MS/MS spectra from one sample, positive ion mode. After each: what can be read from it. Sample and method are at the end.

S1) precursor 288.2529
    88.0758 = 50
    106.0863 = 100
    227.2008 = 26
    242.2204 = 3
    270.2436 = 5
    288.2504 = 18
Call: Lauryl diethanolamide, CCCCCCCCCCCC(=O)N(CCO)CCO or a close isomer (C16H33NO3, [M+H]+). Likely class: Fatty Acyls. It comes off at 4.8 min.
Fragment ions: 288.2504 C16H34NO3+ (precursor); 270.2436 C16H32NO2+ loss of H2O; 227.2008 C14H27O2+ loss of C2H7NO; 106.0863 C4H12NO2+; 88.0758 C4H10NO+
Candidates for C16H33NO3 [M+H]+, with the chance of each: Lauryl diethanolamide, CCCCCCCCCCCC(=O)N(CCO)CCO 0.16; none of these 0.84

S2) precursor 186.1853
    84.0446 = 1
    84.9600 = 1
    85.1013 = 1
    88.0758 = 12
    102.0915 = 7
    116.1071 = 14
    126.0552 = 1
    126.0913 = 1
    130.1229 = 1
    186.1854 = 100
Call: Likely formula C11H23NO ([M+H]+, ion C11H24NO+). It comes off at 4.9 min.
Fragment ions: 186.1854 C11H24NO+ (precursor); 130.1229 C7H16NO+ loss of C4H8; 116.1071 C6H14NO+ loss of C5H10; 102.0915 C5H12NO+ loss of C6H12; 88.0758 C4H10NO+ loss of C7H14; 85.1013 C6H13+
Candidates for C11H23NO [M+H]+, with the chance of each: undecanamide, CCCCCCCCCCC(N)=O 0.49; none of these 0.51

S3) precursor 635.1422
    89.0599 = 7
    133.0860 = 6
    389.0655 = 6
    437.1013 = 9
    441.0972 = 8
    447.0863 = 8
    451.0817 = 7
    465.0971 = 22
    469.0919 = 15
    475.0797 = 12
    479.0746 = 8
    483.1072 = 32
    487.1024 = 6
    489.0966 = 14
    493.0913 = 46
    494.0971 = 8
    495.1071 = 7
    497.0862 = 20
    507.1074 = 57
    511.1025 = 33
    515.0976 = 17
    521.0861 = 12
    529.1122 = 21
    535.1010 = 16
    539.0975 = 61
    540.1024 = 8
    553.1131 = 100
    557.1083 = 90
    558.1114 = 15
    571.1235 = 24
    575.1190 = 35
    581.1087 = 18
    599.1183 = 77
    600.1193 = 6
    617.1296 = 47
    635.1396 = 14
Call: Likely formula C32H26O14 ([M+H]+, ion C32H27O14+). It comes off at 4.9 min.
Fragment ions: 635.1396 C32H27O14+ (precursor); 617.1296 C32H25O13+ loss of H2O; 599.1183 C32H23O12+ loss of 2 H2O; 581.1087 C32H21O11+ loss of 3 H2O; 575.1190 C30H23O12+ loss of C2H4O2; 571.1235 C31H23O11+ loss of CH2O2 + H2O; 557.1083 C30H21O11+ loss of C2H6O3; 553.1131 C31H21O10+ loss of CH6O4; 539.0975 C30H19O10+ loss of C2H8O4; 535.1010 C31H19O9+; 529.1122 C29H21O10+; 521.0861 C30H17O9+; 515.0976 C28H19O10+; 511.1025 C29H19O9+; 507.1074 C30H19O8+; 497.0862 C28H17O9+; 495.1071 C29H19O8+; 493.0913 C29H17O8+; 489.0966 C30H17O7+; 487.1024 C27H19O9+; 483.1072 C28H19O8+; 475.0797 C29H15O7+; 469.0919 C27H17O8+; 465.0971 C28H17O7+; 451.0817 C27H15O7+; 441.0972 C26H17O7+; 437.1013 C27H17O6+; 389.0655 C22H13O7+; 133.0860 C6H13O3+; 89.0599 C4H9O2+
Candidates for C32H26O14 [M+H]+, with the chance of each: Actinorhodin, CC1OC(CC(=O)O)Cc2c1c(O)c1c(O)c(-c3cc(=O)c4c(=O)c5c(c(=O)c=4c3=O)C(C)OC(CC(=O)O)C5)cc(O)c1c2O 0.45; CC1OC(CC(=O)O)Cc2c1c(O)c1c(O)cc(-c3cc(=O)c4c(=O)c5c(c(=O)c=4c3=O)CC(CC(=O)O)OC5C)c(O)c1c2O 0.08; CC1OC(CC(=O)O)Cc2c1c(O)c1c(O)cc(-c3cc(=O)c4c(=O)c5c(c(=O)c=4c3=O)C(C)OC(CC(=O)O)C5)c(O)c1c2O 0.05; none of these 0.42

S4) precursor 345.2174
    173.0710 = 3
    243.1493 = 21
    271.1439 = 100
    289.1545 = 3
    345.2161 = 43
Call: Likely formula C20H28N2O3 ([M+H]+, ion C20H29N2O3+). It comes off at 4.9 min.
Fragment ions: 345.2161 C20H29N2O3+ (precursor); 271.1439 C16H19N2O2+ loss of C4H10O; 243.1493 C15H19N2O+

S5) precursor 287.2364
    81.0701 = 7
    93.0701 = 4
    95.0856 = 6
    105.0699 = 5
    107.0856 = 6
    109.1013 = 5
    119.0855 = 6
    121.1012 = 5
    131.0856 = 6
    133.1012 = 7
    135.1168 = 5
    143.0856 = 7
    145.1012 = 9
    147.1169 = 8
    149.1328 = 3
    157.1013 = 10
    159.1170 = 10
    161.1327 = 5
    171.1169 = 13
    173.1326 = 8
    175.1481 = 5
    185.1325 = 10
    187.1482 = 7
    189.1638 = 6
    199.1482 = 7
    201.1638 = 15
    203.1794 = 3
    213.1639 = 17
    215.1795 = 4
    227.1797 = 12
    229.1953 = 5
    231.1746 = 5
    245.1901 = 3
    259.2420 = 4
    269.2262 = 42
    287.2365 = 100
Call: Composition C20H31O+; not identified further. Likely class: Prenol lipids. It comes off at 4.9 min.
Fragment ions: 287.2365 C20H31O+ (precursor); 269.2262 C20H29+ loss of H2O; 259.2420 C19H31+ loss of CO; 245.1901 C17H25O+ loss of C3H6; 231.1746 C16H23O+ loss of C4H8; 229.1953 C17H25+ loss of C3H6O; 227.1797 C17H23+ loss of C3H8O; 215.1795 C16H23+ loss of C4H8O; 213.1639 C16H21+ loss of C4H10O; 203.1794 C15H23+ loss of C5H8O; 201.1638 C15H21+ loss of C5H10O; 199.1482 C15H19+ loss of C5H12O; 189.1638 C14H21+ loss of C6H10O; 187.1482 C14H19+; 185.1325 C14H17+; 175.1481 C13H19+; 173.1326 C13H17+; 171.1169 C13H15+; 161.1327 C12H17+; 159.1170 C12H15+; 157.1013 C12H13+; 149.1328 C11H17+; 147.1169 C11H15+; 145.1012 C11H13+; 143.0856 C11H11+; 135.1168 C10H15+; 133.1012 C10H13+; 131.0856 C10H11+; 121.1012 C9H13+; 119.0855 C9H11+; 109.1013 C8H13+; 107.0856 C8H11+; 105.0699 C8H9+; 95.0856 C7H11+; 93.0701 C7H9+; 81.0701 C6H9+

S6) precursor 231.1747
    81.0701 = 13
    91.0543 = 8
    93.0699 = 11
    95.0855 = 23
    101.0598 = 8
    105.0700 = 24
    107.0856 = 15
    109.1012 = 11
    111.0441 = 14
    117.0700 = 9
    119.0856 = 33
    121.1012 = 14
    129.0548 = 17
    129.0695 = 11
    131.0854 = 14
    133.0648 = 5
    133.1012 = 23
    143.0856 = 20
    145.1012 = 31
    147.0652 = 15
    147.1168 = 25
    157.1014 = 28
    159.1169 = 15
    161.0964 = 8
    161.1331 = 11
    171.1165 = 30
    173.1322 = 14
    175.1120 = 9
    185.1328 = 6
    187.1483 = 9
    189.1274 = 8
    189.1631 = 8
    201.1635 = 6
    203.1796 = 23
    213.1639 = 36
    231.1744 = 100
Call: Composition C16H23O+; not identified further. Possibly formed in the source. It comes off at 4.9 min.
Fragment ions: 231.1744 C16H23O+ (precursor); 213.1639 C16H21+ loss of H2O; 203.1796 C15H23+ loss of CO; 201.1635 C15H21+ loss of CH2O; 189.1631 C14H21+ loss of C2H2O; 189.1274 C13H17O+ loss of C3H6; 187.1483 C14H19+ loss of C2H4O; 185.1328 C14H17+ loss of C2H6O; 175.1120 C12H15O+ loss of C4H8; 173.1322 C13H17+ loss of C3H6O; 171.1165 C13H15+ loss of C3H8O; 161.1331 C12H17+ loss of C4H6O; 161.0964 C11H13O+ loss of C5H10; 159.1169 C12H15+ loss of C4H8O; 157.1014 C12H13+ loss of C4H10O; 147.1168 C11H15+ loss of C5H8O; 145.1012 C11H13+ loss of C5H10O; 143.0856 C11H11+ loss of C5H12O; 133.1012 C10H13+ loss of C6H10O; 133.0648 C9H9O+ loss of C7H14; 131.0854 C10H11+; 129.0695 C10H9+; 121.1012 C9H13+; 119.0856 C9H11+; 117.0700 C9H9+; 109.1012 C8H13+; 107.0856 C8H11+; 105.0700 C8H9+; 95.0855 C7H11+; 93.0699 C7H9+; 91.0543 C7H7+; 81.0701 C6H9+

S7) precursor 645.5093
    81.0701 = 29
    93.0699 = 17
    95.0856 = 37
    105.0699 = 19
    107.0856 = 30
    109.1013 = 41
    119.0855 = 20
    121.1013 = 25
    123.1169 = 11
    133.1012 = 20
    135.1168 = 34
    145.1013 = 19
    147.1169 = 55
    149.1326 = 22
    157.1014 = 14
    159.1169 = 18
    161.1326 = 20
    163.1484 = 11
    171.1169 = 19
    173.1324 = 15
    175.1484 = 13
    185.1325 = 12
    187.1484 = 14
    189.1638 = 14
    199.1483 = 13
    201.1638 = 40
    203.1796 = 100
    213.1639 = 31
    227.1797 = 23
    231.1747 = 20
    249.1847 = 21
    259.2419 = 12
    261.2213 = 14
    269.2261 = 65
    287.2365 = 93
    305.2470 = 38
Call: Composition C40H69O6+; not identified further. It comes off at 4.9 min.
Fragment ions: 305.2470 C20H33O2+; 287.2365 C20H31O+; 269.2261 C20H29+; 261.2213 C18H29O+; 259.2419 C19H31+; 249.1847 C16H25O2+; 231.1747 C16H23O+; 227.1797 C17H23+; 213.1639 C16H21+; 203.1796 C15H23+; 201.1638 C15H21+; 199.1483 C15H19+; 189.1638 C14H21+; 187.1484 C14H19+; 185.1325 C14H17+; 175.1484 C13H19+; 173.1324 C13H17+; 171.1169 C13H15+; 163.1484 C12H19+; 161.1326 C12H17+; 159.1169 C12H15+; 157.1014 C12H13+; 149.1326 C11H17+; 147.1169 C11H15+; 145.1013 C11H13+; 135.1168 C10H15+; 133.1012 C10H13+; 123.1169 C9H15+; 121.1013 C9H13+; 119.0855 C9H11+; 109.1013 C8H13+; 107.0856 C8H11+; 105.0699 C8H9+; 95.0856 C7H11+; 93.0699 C7H9+; 81.0701 C6H9+

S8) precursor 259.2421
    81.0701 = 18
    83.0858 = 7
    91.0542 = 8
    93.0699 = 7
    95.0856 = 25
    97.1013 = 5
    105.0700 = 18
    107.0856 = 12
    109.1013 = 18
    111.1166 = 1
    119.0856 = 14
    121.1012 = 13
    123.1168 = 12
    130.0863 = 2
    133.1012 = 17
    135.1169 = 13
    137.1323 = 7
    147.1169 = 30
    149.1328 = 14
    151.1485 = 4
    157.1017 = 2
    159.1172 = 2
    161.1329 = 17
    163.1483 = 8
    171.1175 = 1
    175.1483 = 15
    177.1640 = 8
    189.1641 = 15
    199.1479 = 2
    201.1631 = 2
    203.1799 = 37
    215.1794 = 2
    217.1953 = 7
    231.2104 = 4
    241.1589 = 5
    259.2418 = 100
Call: Composition C19H31+; not identified further. It comes off at 4.9 min.
Fragment ions: 259.2418 C19H31+ (precursor); 231.2104 C17H27+ loss of C2H4; 217.1953 C16H25+ loss of C3H6; 215.1794 C16H23+ loss of C3H8; 203.1799 C15H23+ loss of C4H8; 201.1631 C15H21+ loss of C4H10; 189.1641 C14H21+ loss of C5H10; 177.1640 C13H21+ loss of C6H10; 175.1483 C13H19+ loss of C6H12; 163.1483 C12H19+ loss of C7H12; 161.1329 C12H17+ loss of C7H14; 159.1172 C12H15+; 151.1485 C11H19+; 149.1328 C11H17+; 147.1169 C11H15+; 137.1323 C10H17+; 135.1169 C10H15+; 133.1012 C10H13+; 123.1168 C9H15+; 121.1012 C9H13+; 119.0856 C9H11+; 109.1013 C8H13+; 107.0856 C8H11+; 105.0700 C8H9+; 97.1013 C7H13+; 95.0856 C7H11+; 93.0699 C7H9+; 91.0542 C7H7+; 83.0858 C6H11+; 81.0701 C6H9+

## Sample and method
Species: Amycolatopsis
Instrument: Q-Exactive
Study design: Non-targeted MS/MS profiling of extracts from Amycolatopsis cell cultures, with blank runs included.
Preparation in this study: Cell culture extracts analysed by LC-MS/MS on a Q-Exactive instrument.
Method: Q-Exactive LC-MS/MS
Material: cell culture extract
Title: Amycolatopsis Extracts
Repository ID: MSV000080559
